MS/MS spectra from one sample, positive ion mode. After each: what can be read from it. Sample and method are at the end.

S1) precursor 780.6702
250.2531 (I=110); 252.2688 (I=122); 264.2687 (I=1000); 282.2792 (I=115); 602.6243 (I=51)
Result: Likely formula C47H91NO8 ([M+H-H2O]+, ion C47H90NO7+). Class: Sphingolipids. RT 1440 s.
Assigned peaks: 602.6243 C41H80NO+ (loss of C6H10O6) | 282.2792 C18H36NO+ | 264.2687 C18H34N+ | 252.2688 C17H34N+ | 250.2531 C17H32N+

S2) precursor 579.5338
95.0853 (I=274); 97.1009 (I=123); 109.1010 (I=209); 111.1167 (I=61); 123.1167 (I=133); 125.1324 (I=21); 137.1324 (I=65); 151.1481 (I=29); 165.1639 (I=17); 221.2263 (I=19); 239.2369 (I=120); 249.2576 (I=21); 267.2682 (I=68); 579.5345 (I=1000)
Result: The ion is C37H71O4+. Class: Glycerolipids. RT 1451 s.
Assigned peaks: 579.5345 C37H71O4+ precursor | 267.2682 C18H35O+ | 249.2576 C18H33+ | 239.2369 C16H31O+ | 221.2263 C16H29+ | 165.1639 C12H21+ | 151.1481 C11H19+ | 137.1324 C10H17+ | 125.1324 C9H17+ | 123.1167 C9H15+ | 111.1167 C8H15+ | 109.1010 C8H13+ | 97.1009 C7H13+ | 95.0853 C7H11+

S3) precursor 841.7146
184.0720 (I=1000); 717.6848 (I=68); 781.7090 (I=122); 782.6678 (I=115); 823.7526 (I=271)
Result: [M+H]+ of SM 44:2;O2, C49H97N2O6P (rule-based lipid annotation). RT 1452 s.

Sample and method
Sample origin: Homo sapiens
Acquired on: LTQ Velos ETD
Clinical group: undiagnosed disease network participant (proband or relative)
Material: blood plasma
Method: LC-MS/MS lipidomics positive mode
Data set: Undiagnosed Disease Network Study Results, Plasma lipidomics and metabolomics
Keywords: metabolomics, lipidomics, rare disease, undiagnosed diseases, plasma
